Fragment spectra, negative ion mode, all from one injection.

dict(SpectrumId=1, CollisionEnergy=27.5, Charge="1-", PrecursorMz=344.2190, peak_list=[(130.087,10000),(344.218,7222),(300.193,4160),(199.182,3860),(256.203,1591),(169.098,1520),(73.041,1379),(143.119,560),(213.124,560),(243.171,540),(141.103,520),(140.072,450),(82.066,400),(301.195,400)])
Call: C16H30N3O5-; most likely C16H31N3O5 as [M-H]-. No structure assigned. Class: Polypeptides. Confidence 1.00.
Structure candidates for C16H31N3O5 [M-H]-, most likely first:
Thr-Leu-Leu, CC(C)CC(NC(=O)C(CC(C)C)NC(=O)C(N)C(C)O)C(=O)O, p=5%
Thr-Leu-Ile, CCC(C)C(NC(=O)C(CC(C)C)NC(=O)C(N)C(C)O)C(=O)O, p=5%
Thr-Ile-Leu, CCC(C)C(NC(=O)C(N)C(C)O)C(=O)NC(CC(C)C)C(=O)O, p=4%
something else, p=86%

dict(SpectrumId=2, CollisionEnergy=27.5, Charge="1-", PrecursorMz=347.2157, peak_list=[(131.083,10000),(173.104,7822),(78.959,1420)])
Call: Composition C12H27N8O4-; not identified further. Class: Carboxylic acids and derivatives. Confidence 1.00.

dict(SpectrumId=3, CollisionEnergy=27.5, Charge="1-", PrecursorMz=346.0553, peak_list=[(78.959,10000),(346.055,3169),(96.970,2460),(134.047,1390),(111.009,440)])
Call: adenosine 5'-monophosphate, C10H14N5O7P, [M-H]-, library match (level 2). SMILES Nc1ncnc2c1ncn2C1OC(COP(=O)(O)O)C(O)C1O The spectrum does not separate it from 3'-AMP (Nc1ncnc2c1ncn2C1OC(CO)C(OP(=O)(O)O)C1O).

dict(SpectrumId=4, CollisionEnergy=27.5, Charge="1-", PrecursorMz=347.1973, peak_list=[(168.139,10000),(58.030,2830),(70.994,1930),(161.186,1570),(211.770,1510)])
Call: Composition C19H27N2O4-; not identified further. Confidence 0.95.

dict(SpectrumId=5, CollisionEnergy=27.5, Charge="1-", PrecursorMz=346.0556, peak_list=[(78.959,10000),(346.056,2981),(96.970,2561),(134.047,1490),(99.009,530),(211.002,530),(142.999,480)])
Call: [M-H]- of adenosine 5'-monophosphate (C10H14N5O7P); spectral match. Nc1ncnc2c1ncn2C1OC(COP(=O)(O)O)C(O)C1O Alternative with the same formula: 3'-AMP (Nc1ncnc2c1ncn2C1OC(CO)C(OP(=O)(O)O)C1O).

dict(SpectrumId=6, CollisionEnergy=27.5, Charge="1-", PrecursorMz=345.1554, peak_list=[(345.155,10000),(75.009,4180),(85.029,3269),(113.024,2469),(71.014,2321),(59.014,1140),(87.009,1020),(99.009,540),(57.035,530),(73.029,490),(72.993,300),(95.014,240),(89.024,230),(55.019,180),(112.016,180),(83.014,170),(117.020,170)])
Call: C16H25O8-; most likely C16H26O8 as [M-H]-. No structure assigned. Confidence 0.94.

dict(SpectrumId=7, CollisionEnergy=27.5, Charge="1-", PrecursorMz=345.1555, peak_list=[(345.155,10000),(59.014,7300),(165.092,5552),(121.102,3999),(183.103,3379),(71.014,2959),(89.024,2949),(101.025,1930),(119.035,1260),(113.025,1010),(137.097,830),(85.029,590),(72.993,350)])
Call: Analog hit: Hydroxytyrosol 1-O-glucoside | OCC1OC(OCCc2ccc(O)c(O)c2)C(O)C(O)C1O | [M-H]- | delta +30.0470 | +C2H6. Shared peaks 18, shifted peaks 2. Likely C16H26O8, observed as [M-H]-. The link is tentative.

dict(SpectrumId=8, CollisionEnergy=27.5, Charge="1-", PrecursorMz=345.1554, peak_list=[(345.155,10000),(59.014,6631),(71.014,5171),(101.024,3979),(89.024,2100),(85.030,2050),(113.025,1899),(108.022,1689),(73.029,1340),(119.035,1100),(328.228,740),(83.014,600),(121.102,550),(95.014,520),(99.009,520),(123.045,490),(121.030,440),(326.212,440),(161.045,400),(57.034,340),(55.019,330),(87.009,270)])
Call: C16H25O8-; most likely C16H26O8 as [M-H]-. No structure assigned. Confidence 0.98.

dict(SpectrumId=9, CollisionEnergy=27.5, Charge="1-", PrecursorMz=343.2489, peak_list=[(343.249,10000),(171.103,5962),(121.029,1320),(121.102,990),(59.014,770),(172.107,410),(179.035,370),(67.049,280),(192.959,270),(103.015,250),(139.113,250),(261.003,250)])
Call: C19H35O5-; most likely C19H36O5 as [M-H]-. No structure assigned. Confidence 0.94.
Structure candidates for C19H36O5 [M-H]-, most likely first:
9,13-dihydroxy-10-methoxyoctadec-11-enoic acid, CCCCCC(O)C=CC(OC)C(O)CCCCCCCC(=O)O, p=30%
9,12-dihydroxy-13-methoxyoctadec-10-enoic acid, CCCCCC(OC)C(O)C=CC(O)CCCCCCCC(=O)O, p=6%
9,13-dihydroxy-12-methoxyoctadec-10-enoic acid, CCCCCC(O)C(C=CC(O)CCCCCCCC(=O)O)OC, p=5%
something else, p=59%

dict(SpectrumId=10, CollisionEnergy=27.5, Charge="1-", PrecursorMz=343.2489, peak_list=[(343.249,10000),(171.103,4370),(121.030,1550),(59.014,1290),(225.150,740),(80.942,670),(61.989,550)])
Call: Composition C19H35O5-; not identified further. Confidence 0.91.

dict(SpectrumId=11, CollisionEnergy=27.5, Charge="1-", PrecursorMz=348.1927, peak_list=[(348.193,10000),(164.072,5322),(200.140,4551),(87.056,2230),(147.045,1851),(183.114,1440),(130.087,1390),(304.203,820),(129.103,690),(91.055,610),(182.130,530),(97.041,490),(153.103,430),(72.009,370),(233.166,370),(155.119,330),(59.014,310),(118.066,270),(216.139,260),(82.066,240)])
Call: Composition C18H26N3O4-; not identified further. Confidence 1.00.

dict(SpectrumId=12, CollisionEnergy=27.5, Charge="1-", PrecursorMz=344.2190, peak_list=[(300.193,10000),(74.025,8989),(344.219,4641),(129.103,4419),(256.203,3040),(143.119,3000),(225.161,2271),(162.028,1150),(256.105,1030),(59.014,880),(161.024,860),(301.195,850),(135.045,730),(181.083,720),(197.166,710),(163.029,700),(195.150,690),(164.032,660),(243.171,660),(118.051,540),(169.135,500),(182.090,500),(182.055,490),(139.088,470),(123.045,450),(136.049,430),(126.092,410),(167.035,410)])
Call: C16H30N3O5-; most likely C16H31N3O5 as [M-H]-. No structure assigned. Confidence 0.96.

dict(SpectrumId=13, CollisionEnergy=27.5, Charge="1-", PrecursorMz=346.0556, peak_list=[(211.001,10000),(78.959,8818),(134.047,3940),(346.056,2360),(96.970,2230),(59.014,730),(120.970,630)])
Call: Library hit: 3'-AMP; C10H14N5O7P; [M-H]-; O(C1C(CO)OC(n2cnc3c(N)ncnc32)C1O)P(=O)(O)O. No standard was run, so an isomer is possible.

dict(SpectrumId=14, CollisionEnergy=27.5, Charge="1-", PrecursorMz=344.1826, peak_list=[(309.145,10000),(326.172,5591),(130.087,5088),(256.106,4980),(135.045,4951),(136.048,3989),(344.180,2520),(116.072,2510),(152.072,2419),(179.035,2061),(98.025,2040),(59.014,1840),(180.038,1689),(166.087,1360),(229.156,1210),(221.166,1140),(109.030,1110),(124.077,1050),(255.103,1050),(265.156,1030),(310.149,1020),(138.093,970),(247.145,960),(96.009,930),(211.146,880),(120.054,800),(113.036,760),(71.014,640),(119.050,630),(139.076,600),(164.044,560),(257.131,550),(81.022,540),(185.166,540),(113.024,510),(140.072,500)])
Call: C15H26N3O6-; most likely C15H27N3O6 as [M-H]-. No structure assigned. Confidence 0.92.
Structure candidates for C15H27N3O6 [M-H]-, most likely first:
Asp-Leu-Val, CC(C)CC(NC(=O)C(N)CC(=O)O)C(=O)NC(C(=O)O)C(C)C, p=7%
Asp-Val-Ile, CCC(C)C(NC(=O)C(NC(=O)C(N)CC(=O)O)C(C)C)C(=O)O, p=7%
Asp-Val-Leu, CC(C)CC(NC(=O)C(NC(=O)C(N)CC(=O)O)C(C)C)C(=O)O, p=6%
Asp-Ile-Val, CCC(C)C(NC(=O)C(N)CC(=O)O)C(=O)NC(C(=O)O)C(C)C, p=4%
something else, p=76%

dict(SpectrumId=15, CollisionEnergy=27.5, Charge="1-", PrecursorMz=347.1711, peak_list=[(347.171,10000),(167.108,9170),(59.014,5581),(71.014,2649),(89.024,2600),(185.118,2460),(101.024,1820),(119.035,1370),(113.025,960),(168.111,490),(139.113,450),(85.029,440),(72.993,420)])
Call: Composition C16H27O8-; not identified further. Confidence 1.00.

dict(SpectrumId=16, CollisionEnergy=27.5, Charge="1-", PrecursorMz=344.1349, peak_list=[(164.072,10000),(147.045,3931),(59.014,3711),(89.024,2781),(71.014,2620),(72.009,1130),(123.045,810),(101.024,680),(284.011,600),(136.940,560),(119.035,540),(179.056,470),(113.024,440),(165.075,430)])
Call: Composition C15H22NO8-; not identified further. Confidence 0.97.
Structure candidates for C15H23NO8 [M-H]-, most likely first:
NC(Cc1ccccc1)C(=O)OC(O)C(O)C(O)C(O)C(O)CO, p=34%
O=C(O)C(Cc1ccccc1)NC(O)C(O)C(O)C(O)C(O)CO, p=8%
something else, p=58%

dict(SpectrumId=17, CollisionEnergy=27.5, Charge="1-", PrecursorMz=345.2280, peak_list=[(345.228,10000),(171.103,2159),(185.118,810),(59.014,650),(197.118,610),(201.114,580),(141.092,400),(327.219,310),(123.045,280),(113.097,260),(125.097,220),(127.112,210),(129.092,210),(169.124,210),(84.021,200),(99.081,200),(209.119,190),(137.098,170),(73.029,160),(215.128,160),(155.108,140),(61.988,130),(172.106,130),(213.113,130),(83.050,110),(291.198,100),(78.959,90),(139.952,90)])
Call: C18H33O6-; most likely C18H34O6 as [M-H]-. No structure assigned. Confidence 0.99.
Structure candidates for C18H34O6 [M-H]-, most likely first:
CCCCCC(O)C(O)C1OC1C(O)CCCCCCCC(=O)O, p=20%
something else, p=80%

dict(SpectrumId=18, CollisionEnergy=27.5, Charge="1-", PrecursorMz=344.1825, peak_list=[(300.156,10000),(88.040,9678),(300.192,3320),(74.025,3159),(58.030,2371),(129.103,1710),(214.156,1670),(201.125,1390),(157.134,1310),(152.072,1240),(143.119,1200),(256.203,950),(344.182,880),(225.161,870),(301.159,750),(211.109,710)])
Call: C15H26N3O6-; most likely C15H27N3O6 as [M-H]-. No structure assigned. Confidence 0.98.

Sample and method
Organism listed for the study: Pinellia ternata
MS platform: Q Exactive
Dataset: Reference metabolome of Pinellia ternata, several tissues, redundant spectra removed
